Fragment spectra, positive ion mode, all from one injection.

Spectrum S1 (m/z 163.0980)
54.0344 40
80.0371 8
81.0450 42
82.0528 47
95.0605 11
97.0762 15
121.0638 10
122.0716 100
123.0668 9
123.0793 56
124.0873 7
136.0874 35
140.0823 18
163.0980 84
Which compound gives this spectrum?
The ion is C8H11N4+. Eluted at 7.8 min.
Peak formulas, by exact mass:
- 54.0344 C3H4N+ (loss of C5H7N3)
- 81.0450 C4H5N2+ (loss of C4H6N2)
- 95.0605 C5H7N2+ (loss of C3H4N2)
- 97.0762 C5H9N2+ (loss of C3H2N2)
- 121.0638 C6H7N3+•
- 122.0716 C6H8N3+ (loss of C2H3N)
- 123.0668 C5H7N4+ (loss of C3H4)
- 123.0793 C6H9N3+•
- 124.0873 C6H10N3+ (loss of C2HN)
- 136.0874 C7H10N3+ (loss of HCN)
- 163.0980 C8H11N4+ precursor

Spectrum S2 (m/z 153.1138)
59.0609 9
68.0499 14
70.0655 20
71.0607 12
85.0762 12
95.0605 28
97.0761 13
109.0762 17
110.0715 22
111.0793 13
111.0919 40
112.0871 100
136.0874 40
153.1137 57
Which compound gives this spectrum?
The ion is C7H13N4+. Eluted at 7.8 min.
Peak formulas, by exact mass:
- 59.0609 C2H7N2+ (loss of C5H6N2)
- 68.0499 C4H6N+ (loss of C3H7N3)
- 70.0655 C4H8N+ (loss of C3H5N3)
- 71.0607 C3H7N2+ (loss of C4H6N2)
- 85.0762 C4H9N2+ (loss of C3H4N2)
- 95.0605 C5H7N2+ (loss of C2H6N2)
- 97.0761 C5H9N2+ (loss of C2H4N2)
- 109.0762 C6H9N2+ (loss of CH4N2)
- 110.0715 C5H8N3+ (loss of C2H5N)
- 111.0919 C6H11N2+ (loss of CH2N2)
- 112.0871 C5H10N3+ (loss of C2H3N)
- 136.0874 C7H10N3+ (loss of NH3)
- 153.1137 C7H13N4+ precursor

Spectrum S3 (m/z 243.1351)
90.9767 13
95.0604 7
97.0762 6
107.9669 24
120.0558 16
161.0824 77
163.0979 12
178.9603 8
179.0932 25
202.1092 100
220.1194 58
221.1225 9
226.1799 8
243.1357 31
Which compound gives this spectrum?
The ion is C12H15N6+. This ion alone may not settle the call. Eluted at 7.8 min.
Peak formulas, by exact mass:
- 95.0604 C5H7N2+ (loss of C7H8N4)
- 97.0762 C5H9N2+ (loss of C7H6N4)
- 120.0558 C6H6N3+ (loss of C6H9N3)
- 161.0824 C8H9N4+ (loss of C4H6N2)
- 163.0979 C8H11N4+ (loss of C4H4N2)
- 202.1092 C10H12N5+ (loss of C2H3N)
- 243.1357 C12H15N6+ precursor

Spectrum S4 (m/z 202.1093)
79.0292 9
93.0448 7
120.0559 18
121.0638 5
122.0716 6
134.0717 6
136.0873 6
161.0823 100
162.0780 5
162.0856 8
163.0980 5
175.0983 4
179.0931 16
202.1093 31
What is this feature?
The ion is C10H12N5+. Eluted at 7.8 min.
Peak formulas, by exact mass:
- 79.0292 C4H3N2+ (loss of C6H9N3)
- 93.0448 C5H5N2+ (loss of C5H7N3)
- 120.0559 C6H6N3+ (loss of C4H6N2)
- 122.0716 C6H8N3+ (loss of C4H4N2)
- 134.0717 C7H8N3+ (loss of C3H4N2)
- 136.0873 C7H10N3+ (loss of C3H2N2)
- 161.0823 C8H9N4+ (loss of C2H3N)
- 162.0780 C7H8N5+ (loss of C3H4)
- 163.0980 C8H11N4+ (loss of C2HN)
- 202.1093 C10H12N5+ precursor

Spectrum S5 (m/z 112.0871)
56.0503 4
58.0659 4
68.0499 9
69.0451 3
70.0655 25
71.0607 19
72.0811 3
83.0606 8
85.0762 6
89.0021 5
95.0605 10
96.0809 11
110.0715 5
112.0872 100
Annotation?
The ion is C5H10N3+. Eluted at 8.0 min.
Peak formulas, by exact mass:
- 56.0503 C3H6N+ (loss of C2H4N2)
- 58.0659 C3H8N+ (loss of C2H2N2)
- 68.0499 C4H6N+ (loss of CH4N2)
- 69.0451 C3H5N2+ (loss of C2H5N)
- 70.0655 C4H8N+ (loss of CH2N2)
- 71.0607 C3H7N2+ (loss of C2H3N)
- 72.0811 C4H10N+ (loss of CN2)
- 83.0606 C4H7N2+ (loss of CH3N)
- 85.0762 C4H9N2+ (loss of HCN)
- 95.0605 C5H7N2+ (loss of NH3)
- 112.0872 C5H10N3+ precursor

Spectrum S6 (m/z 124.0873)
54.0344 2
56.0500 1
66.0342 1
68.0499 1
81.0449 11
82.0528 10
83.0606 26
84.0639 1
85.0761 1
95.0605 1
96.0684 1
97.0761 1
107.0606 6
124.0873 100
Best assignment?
The ion is C6H10N3+. Eluted at 8.0 min.
Peak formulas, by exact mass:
- 54.0344 C3H4N+ (loss of C3H6N2)
- 68.0499 C4H6N+ (loss of C2H4N2)
- 81.0449 C4H5N2+ (loss of C2H5N)
- 83.0606 C4H7N2+ (loss of C2H3N)
- 107.0606 C6H7N2+ (loss of NH3)
- 124.0873 C6H10N3+ precursor

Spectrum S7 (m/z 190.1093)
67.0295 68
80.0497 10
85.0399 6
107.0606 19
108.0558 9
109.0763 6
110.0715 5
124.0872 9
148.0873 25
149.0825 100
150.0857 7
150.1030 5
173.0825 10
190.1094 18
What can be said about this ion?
The ion is C9H12N5+. Eluted at 8.0 min.
Peak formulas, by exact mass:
- 67.0295 C3H3N2+ (loss of C6H9N3)
- 80.0497 C5H6N+ (loss of C4H6N4)
- 107.0606 C6H7N2+ (loss of C3H5N3)
- 108.0558 C5H6N3+ (loss of C4H6N2)
- 109.0763 C6H9N2+ (loss of C3H3N3)
- 110.0715 C5H8N3+ (loss of C4H4N2)
- 124.0872 C6H10N3+ (loss of C3H2N2)
- 148.0873 C8H10N3+ (loss of CH2N2)
- 149.0825 C7H9N4+ (loss of C2H3N)
- 150.1030 C8H12N3+ (loss of CN2)
- 173.0825 C9H9N4+ (loss of NH3)
- 190.1094 C9H12N5+ precursor

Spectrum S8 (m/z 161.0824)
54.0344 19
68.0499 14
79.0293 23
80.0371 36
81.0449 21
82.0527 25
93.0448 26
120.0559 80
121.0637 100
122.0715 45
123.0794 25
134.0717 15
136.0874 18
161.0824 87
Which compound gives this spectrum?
The ion is C8H9N4+. Eluted at 8.0 min.
Peak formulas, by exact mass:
- 54.0344 C3H4N+ (loss of C5H5N3)
- 68.0499 C4H6N+ (loss of C4H3N3)
- 79.0293 C4H3N2+ (loss of C4H6N2)
- 80.0371 C4H4N2+•
- 81.0449 C4H5N2+ (loss of C4H4N2)
- 93.0448 C5H5N2+ (loss of C3H4N2)
- 120.0559 C6H6N3+ (loss of C2H3N)
- 121.0637 C6H7N3+•
- 122.0715 C6H8N3+ (loss of C2HN)
- 134.0717 C7H8N3+ (loss of HCN)
- 161.0824 C8H9N4+ precursor

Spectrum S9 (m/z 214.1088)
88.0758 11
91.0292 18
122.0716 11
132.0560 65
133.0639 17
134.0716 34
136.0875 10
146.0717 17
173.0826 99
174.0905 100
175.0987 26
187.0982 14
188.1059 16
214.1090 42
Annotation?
The ion is C11H12N5+. Eluted at 8.1 min.
Peak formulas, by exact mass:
- 91.0292 C5H3N2+ (loss of C6H9N3)
- 122.0716 C6H8N3+ (loss of C5H4N2)
- 132.0560 C7H6N3+ (loss of C4H6N2)
- 133.0639 C7H7N3+•
- 134.0716 C7H8N3+ (loss of C4H4N2)
- 136.0875 C7H10N3+ (loss of C4H2N2)
- 146.0717 C8H8N3+ (loss of C3H4N2)
- 173.0826 C9H9N4+ (loss of C2H3N)
- 174.0905 C9H10N4+•
- 175.0987 C9H11N4+ (loss of C2HN)
- 187.0982 C10H11N4+ (loss of HCN)
- 188.1059 C10H12N4+•
- 214.1090 C11H12N5+ precursor

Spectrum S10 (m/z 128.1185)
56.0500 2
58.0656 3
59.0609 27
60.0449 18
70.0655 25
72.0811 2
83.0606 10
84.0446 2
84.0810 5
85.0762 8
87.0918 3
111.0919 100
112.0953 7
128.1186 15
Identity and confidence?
The ion is C6H14N3+. Eluted at 8.1 min.
Structure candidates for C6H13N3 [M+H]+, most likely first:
- 2-(2-methyl-4,5-dihydroimidazol-1-yl)ethanamine, CC1=NCCN1CCN, p=10%
- not listed, p=90%
Peak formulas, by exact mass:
- 59.0609 C2H7N2+ (loss of C4H7N)
- 70.0655 C4H8N+ (loss of C2H6N2)
- 83.0606 C4H7N2+ (loss of C2H7N)
- 84.0810 C5H10N+ (loss of CH4N2)
- 85.0762 C4H9N2+ (loss of C2H5N)
- 111.0919 C6H11N2+ (loss of NH3)
- 128.1186 C6H14N3+ precursor

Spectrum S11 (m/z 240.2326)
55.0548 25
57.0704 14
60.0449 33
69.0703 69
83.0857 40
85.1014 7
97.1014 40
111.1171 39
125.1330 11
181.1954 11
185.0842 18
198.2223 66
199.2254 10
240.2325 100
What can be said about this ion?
The ion is C15H30NO+. Eluted at 8.2 min.
Peak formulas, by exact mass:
- 55.0548 C4H7+ (loss of C11H23NO)
- 57.0704 C4H9+ (loss of C11H21NO)
- 60.0449 C2H6NO+ (loss of C13H24)
- 69.0703 C5H9+ (loss of C10H21NO)
- 83.0857 C6H11+ (loss of C9H19NO)
- 85.1014 C6H13+ (loss of C9H17NO)
- 97.1014 C7H13+ (loss of C8H17NO)
- 111.1171 C8H15+ (loss of C7H15NO)
- 125.1330 C9H17+ (loss of C6H13NO)
- 181.1954 C13H25+ (loss of C2H5NO)
- 198.2223 C13H28N+ (loss of C2H2O)
- 240.2325 C15H30NO+ precursor

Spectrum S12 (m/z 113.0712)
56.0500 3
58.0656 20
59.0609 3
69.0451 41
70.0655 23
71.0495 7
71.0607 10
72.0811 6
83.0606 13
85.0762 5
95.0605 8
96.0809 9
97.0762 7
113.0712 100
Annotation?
The ion is C5H9N2O+. Eluted at 8.2 min.
Peak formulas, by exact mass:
- 56.0500 C3H6N+ (loss of C2H3NO)
- 58.0656 C3H8N+ (loss of C2HNO)
- 59.0609 C2H7N2+ (loss of C3H2O)
- 69.0451 C3H5N2+ (loss of C2H4O)
- 70.0655 C4H8N+ (loss of HNCO)
- 71.0607 C3H7N2+ (loss of C2H2O)
- 83.0606 C4H7N2+ (loss of CH2O)
- 85.0762 C4H9N2+ (loss of CO)
- 95.0605 C5H7N2+ (loss of H2O)
- 113.0712 C5H9N2O+ precursor

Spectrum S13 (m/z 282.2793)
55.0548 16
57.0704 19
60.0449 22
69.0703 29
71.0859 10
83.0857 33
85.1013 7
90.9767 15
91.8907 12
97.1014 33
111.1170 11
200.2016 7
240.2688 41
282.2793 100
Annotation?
The ion is C18H36NO+. Eluted at 8.3 min.
Structure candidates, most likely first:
- N-[(E)-hexadec-2-enyl]acetamide, CCCCCCCCCCCCCC=CCNC(C)=O as [M+H]+, p=44%
- N-[(2S,3R)-3-hydroxyhexadecan-2-yl]acetamide, CCCCCCCCCCCCCC(O)C(C)NC(C)=O as [M+H-H2O]+, p=8%
- not listed, p=48%
Peak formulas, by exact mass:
- 55.0548 C4H7+
- 57.0704 C4H9+
- 60.0449 C2H6NO+
- 69.0703 C5H9+
- 71.0859 C5H11+
- 83.0857 C6H11+ (loss of C12H25NO)
- 85.1013 C6H13+ (loss of C12H23NO)
- 97.1014 C7H13+ (loss of C11H23NO)
- 111.1170 C8H15+ (loss of C10H21NO)
- 200.2016 C12H26NO+ (loss of C6H10)
- 240.2688 C16H34N+ (loss of C2H2O)
- 282.2793 C18H36NO+ precursor

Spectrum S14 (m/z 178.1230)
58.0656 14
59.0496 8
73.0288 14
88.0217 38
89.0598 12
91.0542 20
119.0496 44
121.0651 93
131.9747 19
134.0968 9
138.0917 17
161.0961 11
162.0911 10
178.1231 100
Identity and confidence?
Ion C11H16NO+, likely [M+H]+ of C11H15NO; structure open. Eluted at 9.4 min.
Peak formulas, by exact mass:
- 58.0656 C3H8N+ (loss of C8H8O)
- 59.0496 C3H7O+ (loss of C8H9N)
- 91.0542 C7H7+ (loss of C4H9NO)
- 119.0496 C8H7O+ (loss of C3H9N)
- 121.0651 C8H9O+ (loss of C3H7N)
- 134.0968 C9H12N+ (loss of C2H4O)
- 138.0917 C8H12NO+ (loss of C3H4)
- 161.0961 C11H13O+ (loss of NH3)
- 162.0911 C10H12NO+ (loss of CH4)
- 178.1231 C11H16NO+ precursor
